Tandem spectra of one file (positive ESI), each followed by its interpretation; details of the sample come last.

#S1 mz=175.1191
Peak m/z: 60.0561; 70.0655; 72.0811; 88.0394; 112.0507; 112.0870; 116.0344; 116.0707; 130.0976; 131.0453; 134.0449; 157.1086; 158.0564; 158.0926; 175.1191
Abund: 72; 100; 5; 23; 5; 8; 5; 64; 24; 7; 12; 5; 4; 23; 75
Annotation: Arginine, C6H14N4O2, [M+H]+, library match (level 2). SMILES N=C(N)NCCCC(N)C(=O)O. Belongs to Organic acids and derivatives > Carboxylic acids and derivatives. tR 0.3 min.
Annotated peaks: 175.1191: precursor; 158.0926: C6H12N3O2+ (NH3 lost); 157.1086: C6H13N4O+ (H2O lost); 130.0976: C5H12N3O+ (CH3NO lost); 116.0707: C5H10NO2+ (piece *CCCC(N)C(=O)O); 112.0870: C5H10N3+ (CH5NO2 lost); 72.0811: C4H10N+; 70.0655: C4H8N+

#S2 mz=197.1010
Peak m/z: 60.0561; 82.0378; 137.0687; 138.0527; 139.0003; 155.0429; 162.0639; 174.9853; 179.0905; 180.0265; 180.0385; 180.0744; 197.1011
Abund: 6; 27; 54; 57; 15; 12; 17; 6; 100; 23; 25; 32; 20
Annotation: Tentative: Arginine (C6H14N4O2, [M+Na]+), N=C(N)NCCCC(N)C(=O)O, or a close isomer. Compound class: Carboxylic acids and derivatives. tR 0.3 min.
Annotated peaks: 197.1011: precursor; 180.0744: C6H11N3NaO2+ (NH3 lost); 179.0905: C6H12N4NaO+ (H2O lost); 138.0527: C5H9NNaO2+ (CH5N3 lost); 137.0687: C5H10N2NaO+ (CH4N2O lost)

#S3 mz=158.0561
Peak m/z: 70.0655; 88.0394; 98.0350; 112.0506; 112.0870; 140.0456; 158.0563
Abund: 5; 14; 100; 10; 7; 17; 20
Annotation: The ion is C5H8N3O3+. Likely class: Carboxylic acids and derivatives. tR 0.3 min.
Annotated peaks: 158.0563: precursor; 140.0456: C5H6N3O2+ (H2O lost); 112.0506: C4H6N3O+ (CH2O2 lost); 98.0350: C3H4N3O+ (C2H4O2 lost); 88.0394: C3H6NO2+ (C2H2N2O lost); 70.0655: C4H8N+ (CN2O3 lost)

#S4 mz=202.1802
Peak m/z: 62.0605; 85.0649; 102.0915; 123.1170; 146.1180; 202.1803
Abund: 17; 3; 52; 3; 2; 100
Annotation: Putatively 4-Hydroxy-1-(2-hydroxyethyl)-2,2,6,6-tetramethylpiperidine (C11H23NO2, [M+H]+): CC1(C)CC(O)CC(C)(C)N1CCO. tR 0.3 min.
Annotated peaks: 202.1803: precursor; 146.1180: C7H16NO2+ (C4H8 lost); 123.1170: C9H15+ (C2H9NO2 lost); 102.0915: C5H12NO+; 85.0649: C5H9O+; 62.0605: C2H8NO+

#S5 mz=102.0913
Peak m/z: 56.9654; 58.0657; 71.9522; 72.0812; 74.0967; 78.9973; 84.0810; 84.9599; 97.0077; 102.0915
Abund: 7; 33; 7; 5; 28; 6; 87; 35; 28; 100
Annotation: The ion is C5H12NO+. Possibly formed in the source. tR 0.3 min.
Annotated peaks: 102.0915: precursor; 84.0810: C5H10N+ (H2O lost); 74.0967: C4H12N+ (CO lost); 72.0812: C4H10N+ (CH2O lost); 58.0657: C3H8N+ (C2H4O lost)

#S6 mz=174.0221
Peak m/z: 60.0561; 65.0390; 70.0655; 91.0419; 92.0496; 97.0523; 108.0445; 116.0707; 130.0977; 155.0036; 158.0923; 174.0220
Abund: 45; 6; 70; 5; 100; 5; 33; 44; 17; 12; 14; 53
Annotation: C6H8NO3S+; most likely C6H7NO3S as [M+H]+. No structure assigned. tR 0.4 min.
Annotated peaks: 174.0220: precursor; 155.0036: C6H5NO2S+•; 108.0445: C6H6NO+ (H2O2S lost); 92.0496: C6H6N+ (H2O3S lost); 70.0655: C4H8N+; 65.0390: C5H5+
Candidates for C6H7NO3S [M+H]+, with the chance of each: Aniline-2-sulfonic acid, Nc1ccccc1S(=O)(=O)O (32%); Metanilic acid, Nc1cccc(S(=O)(=O)O)c1 (6%); Sulfanilic acid, Nc1ccc(S(=O)(=O)O)cc1 (4%); something else (58%)

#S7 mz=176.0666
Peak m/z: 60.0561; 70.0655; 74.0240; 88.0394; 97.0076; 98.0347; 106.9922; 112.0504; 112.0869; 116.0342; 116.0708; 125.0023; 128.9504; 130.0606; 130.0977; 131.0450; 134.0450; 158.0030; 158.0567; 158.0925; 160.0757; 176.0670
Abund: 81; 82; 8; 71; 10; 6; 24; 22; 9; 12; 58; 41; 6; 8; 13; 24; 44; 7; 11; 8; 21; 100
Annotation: C5H10N3O4+; most likely C5H9N3O4 as [M+H]+. No structure assigned. Likely class: Carboxylic acids and derivatives. tR 0.5 min.
Annotated peaks: 176.0670: precursor; 158.0567: C5H8N3O3+ (H2O lost); 134.0450: C4H8NO4+ (CH2N2 lost); 131.0450: C4H7N2O3+ (CH3NO lost); 130.0606: C4H8N3O2+ (CH2O2 lost); 116.0342: C4H6NO3+ (CH4N2O lost); 112.0504: C4H6N3O+ (CH2O2 + H2O lost); 98.0347: C3H4N3O+ (C2H6O3 lost); 88.0394: C3H6NO2+ (C2H4N2O2 lost); 74.0240: C2H4NO2+; 70.0655: C4H8N+
Candidates for C5H9N3O4 [M+H]+, with the chance of each: Guanidinosuccinate, N=C(N)NC(CC(=O)O)C(=O)O (42%); something else (58%)

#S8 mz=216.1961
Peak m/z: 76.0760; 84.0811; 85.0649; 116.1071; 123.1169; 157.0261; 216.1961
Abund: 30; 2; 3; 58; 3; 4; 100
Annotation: Level 3: related to the [M+H]+ ion of 4-Hydroxy-1-(2-hydroxyethyl)-2,2,6,6-tetramethylpiperidine, CC1(C)CC(O)CC(C)(C)N1CCO, with +CH2 (+14.0157 Da). So [M+H]+ of C12H25NO2. Treat the relationship as a lead only. tR 0.5 min.
Annotated peaks: 216.1961: precursor; 123.1169: C9H15+ (C3H11NO2 lost); 116.1071: C6H14NO+; 85.0649: C5H9O+; 84.0811: C5H10N+; 76.0760: C3H10NO+

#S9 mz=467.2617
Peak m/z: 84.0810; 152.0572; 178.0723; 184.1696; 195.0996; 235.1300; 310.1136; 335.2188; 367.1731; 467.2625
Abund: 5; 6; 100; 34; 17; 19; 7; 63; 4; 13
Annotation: Best formula C21H34N6O6 as [M+H]+; not identified further. tR 0.5 min.
Annotated peaks: 467.2625: precursor; 367.1731: C15H23N6O5+; 335.2188: C16H27N6O2+; 310.1136: C12H16N5O5+; 195.0996: C7H11N6O+; 184.1696: C11H22NO+; 178.0723: C7H8N5O+; 152.0572: C5H6N5O+; 84.0810: C5H10N+

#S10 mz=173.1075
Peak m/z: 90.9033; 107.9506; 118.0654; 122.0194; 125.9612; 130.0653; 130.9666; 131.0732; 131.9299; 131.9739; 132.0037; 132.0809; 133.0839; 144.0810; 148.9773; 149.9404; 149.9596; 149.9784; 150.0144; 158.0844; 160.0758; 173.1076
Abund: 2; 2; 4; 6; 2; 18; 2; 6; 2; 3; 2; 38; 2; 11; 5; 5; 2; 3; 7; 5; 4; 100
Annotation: The ion is C11H13N2+. tR 0.7 min.
Annotated peaks: 173.1076: precursor; 158.0844: C10H10N2+•; 144.0810: C10H10N+ (CH3N lost); 132.0809: C9H10N+ (C2H3N lost); 131.0732: C9H9N+•; 130.0653: C9H8N+ (C2H5N lost); 118.0654: C8H8N+ (C3H5N lost)
Candidates for C11H14N2O [M+H-H2O]+, with the chance of each: 2-(1H-indol-3-yl)-1-(methylamino)ethanol, CNC(O)Cc1c[nH]c2ccccc12 (18%); something else (82%)

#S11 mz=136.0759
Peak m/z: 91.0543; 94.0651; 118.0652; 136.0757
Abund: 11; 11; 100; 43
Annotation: The ion is C8H10NO+. tR 0.7 min.
Annotated peaks: 136.0757: precursor; 118.0652: C8H8N+ (H2O lost); 94.0651: C6H8N+ (C2H2O lost); 91.0543: C7H7+ (CH3NO lost)

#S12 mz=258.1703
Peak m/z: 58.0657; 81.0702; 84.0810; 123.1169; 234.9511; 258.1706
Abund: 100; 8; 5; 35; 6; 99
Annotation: C13H24NO4+; most likely C13H23NO4 as [M+H]+. No structure assigned. tR 0.9 min.
Annotated peaks: 258.1706: precursor; 123.1169: C9H15+; 84.0810: C5H10N+; 81.0702: C6H9+; 58.0657: C3H8N+
Candidates for C13H23NO4 [M+H]+, with the chance of each: 4-oxo-4-(2,2,6,6-tetramethylpiperidin-4-yl)oxybutanoic acid, CC1(C)CC(OC(=O)CCC(=O)O)CC(C)(C)N1 (39%); COC(=O)CC(=O)OC1CC(C)(C)NC(C)(C)C1 (7%); something else (54%)

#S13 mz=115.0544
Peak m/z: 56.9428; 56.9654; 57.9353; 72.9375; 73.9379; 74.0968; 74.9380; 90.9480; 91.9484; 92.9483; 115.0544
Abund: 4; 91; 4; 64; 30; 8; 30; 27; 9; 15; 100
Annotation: Unassigned. tR 1.6 min.

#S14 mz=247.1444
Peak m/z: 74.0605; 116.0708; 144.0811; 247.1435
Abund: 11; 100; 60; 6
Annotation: The ion is C14H19N2O2+. Likely class: Indoles and derivatives. tR 2.0 min.
Annotated peaks: 247.1435: precursor; 144.0811: C10H10N+; 116.0708: C5H10NO2+; 74.0605: C3H8NO+

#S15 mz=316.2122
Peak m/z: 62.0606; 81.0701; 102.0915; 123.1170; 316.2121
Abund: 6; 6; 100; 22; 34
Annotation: C16H30NO5+; most likely C16H29NO5 as [M+H]+. No structure assigned. Likely class: Fatty Acyls. tR 2.1 min.
Annotated peaks: 316.2121: precursor; 123.1170: C9H15+; 102.0915: C5H12NO+; 81.0701: C6H9+; 62.0606: C2H8NO+
Candidates for C16H29NO5 [M+H]+, with the chance of each: COC(=O)CCC(=O)OCCN1C(C)(C)CC(O)CC1(C)C (11%); CC1(C)CC(OC(=O)CCCC(=O)O)CC(C)(C)N1CCO (in silico) (3%); COC(=O)CCC(=O)OC1CC(C)(C)N(CCO)C(C)(C)C1 (in silico) (3%); something else (83%)

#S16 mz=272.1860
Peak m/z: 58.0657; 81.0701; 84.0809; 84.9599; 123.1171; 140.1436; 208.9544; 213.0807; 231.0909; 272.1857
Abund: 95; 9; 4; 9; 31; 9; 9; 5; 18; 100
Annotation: C14H26NO4+; most likely C14H25NO4 as [M+H]+. No structure assigned. Likely class: Fatty Acyls. tR 2.3 min.
Annotated peaks: 272.1857: precursor; 140.1436: C9H18N+; 123.1171: C9H15+; 84.0809: C5H10N+; 81.0701: C6H9+; 58.0657: C3H8N+
Candidates for C14H25NO4 [M+H]+, with the chance of each: CC1(C)CC(OC(=O)CCCC(=O)O)CC(C)(C)N1 (43%); COC(=O)CCC(=O)OC1CC(C)(C)NC(C)(C)C1 (24%); CC(CC(=O)OC1CC(C)(C)NC(C)(C)C1)C(=O)O (10%); something else (23%)

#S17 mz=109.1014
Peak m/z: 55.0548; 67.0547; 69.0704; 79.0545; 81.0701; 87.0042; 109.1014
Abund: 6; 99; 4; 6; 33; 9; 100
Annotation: The ion is C8H13+. tR 2.7 min.
Annotated peaks: 109.1014: precursor; 81.0701: C6H9+ (C2H4 lost); 79.0545: C6H7+ (C2H6 lost); 69.0704: C5H9+ (C3H4 lost); 67.0547: C5H7+ (C3H6 lost); 55.0548: C4H7+ (C4H6 lost)

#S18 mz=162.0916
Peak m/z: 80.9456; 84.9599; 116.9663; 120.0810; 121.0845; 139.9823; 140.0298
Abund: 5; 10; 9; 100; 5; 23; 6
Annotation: The ion is C10H12NO+. tR 2.7 min.
Annotated peaks: 120.0810: C8H10N+ (C2H2O lost)

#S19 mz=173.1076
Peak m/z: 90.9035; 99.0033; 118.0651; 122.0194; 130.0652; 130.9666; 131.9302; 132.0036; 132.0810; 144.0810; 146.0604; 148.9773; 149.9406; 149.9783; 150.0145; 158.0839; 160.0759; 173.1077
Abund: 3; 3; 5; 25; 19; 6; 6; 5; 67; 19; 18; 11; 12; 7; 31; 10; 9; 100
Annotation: The ion is C11H13N2+. tR 2.8 min.
Annotated peaks: 173.1077: precursor; 158.0839: C10H10N2+•; 144.0810: C10H10N+ (CH3N lost); 132.0810: C9H10N+ (C2H3N lost); 130.0652: C9H8N+ (C2H5N lost); 118.0651: C8H8N+ (C3H5N lost)
Candidates for C11H14N2O [M+H-H2O]+, with the chance of each: 2-(1H-indol-3-yl)-1-(methylamino)ethanol, CNC(O)Cc1c[nH]c2ccccc12 (19%); something else (81%)

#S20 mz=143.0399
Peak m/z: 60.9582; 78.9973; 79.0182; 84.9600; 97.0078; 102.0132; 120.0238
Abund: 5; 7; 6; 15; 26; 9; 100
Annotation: Unassigned. tR 2.9 min.

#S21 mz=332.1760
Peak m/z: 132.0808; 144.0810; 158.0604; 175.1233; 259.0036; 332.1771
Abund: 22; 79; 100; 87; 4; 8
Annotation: C21H22N3O+; most likely C21H21N3O as [M+H]+. No structure assigned. tR 3.2 min.
Annotated peaks: 332.1771: precursor; 175.1233: C11H15N2+; 158.0604: C10H8NO+; 144.0810: C10H10N+; 132.0808: C9H10N+

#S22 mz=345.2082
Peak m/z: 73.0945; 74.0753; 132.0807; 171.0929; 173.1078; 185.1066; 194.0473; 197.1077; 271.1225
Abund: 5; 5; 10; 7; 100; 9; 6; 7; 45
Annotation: The ion is C22H25N4+. tR 3.6 min.
Annotated peaks: 271.1225: C19H15N2+ (C3H10N2 lost); 197.1077: C13H13N2+; 185.1066: C12H13N2+; 173.1078: C11H13N2+; 132.0807: C9H10N+

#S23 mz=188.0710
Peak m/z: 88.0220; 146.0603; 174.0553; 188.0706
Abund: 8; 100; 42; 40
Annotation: The ion is C11H10NO2+. tR 3.8 min.
Annotated peaks: 188.0706: precursor; 174.0553: C10H8NO2+ (CH2 lost); 146.0603: C9H8NO+ (C2H2O lost)

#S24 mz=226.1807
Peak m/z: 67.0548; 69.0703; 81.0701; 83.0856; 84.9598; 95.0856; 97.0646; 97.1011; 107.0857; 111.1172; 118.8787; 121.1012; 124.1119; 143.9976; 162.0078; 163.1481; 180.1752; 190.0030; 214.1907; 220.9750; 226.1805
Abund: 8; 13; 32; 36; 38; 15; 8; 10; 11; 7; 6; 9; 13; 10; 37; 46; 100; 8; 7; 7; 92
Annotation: The ion is C13H24NO2+. tR 4.3 min.
Annotated peaks: 226.1805: precursor; 180.1752: C12H22N+ (CH2O2 lost); 163.1481: C12H19+ (CH5NO2 lost); 124.1119: C8H14N+; 121.1012: C9H13+; 111.1172: C8H15+; 107.0857: C8H11+; 97.1011: C7H13+; 97.0646: C6H9O+; 95.0856: C7H11+; 83.0856: C6H11+; 81.0701: C6H9+; 69.0703: C5H9+; 67.0548: C5H7+

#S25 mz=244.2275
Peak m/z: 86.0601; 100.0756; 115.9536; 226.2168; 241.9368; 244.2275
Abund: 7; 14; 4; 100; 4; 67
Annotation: C14H30NO2+; most likely C14H29NO2 as [M+H]+. No structure assigned. tR 4.4 min.
Annotated peaks: 244.2275: precursor; 226.2168: C14H28NO+ (H2O lost); 100.0756: C5H10NO+; 86.0601: C4H8NO+

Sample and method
Mass spectrometer: Q Exactive
Material: Sigma chemical standard mixture
Method: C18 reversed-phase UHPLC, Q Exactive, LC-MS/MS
Run type: standard
Study: ONR - Primary - Standards
Tags: metabolomics, ONR, SEED, Standards
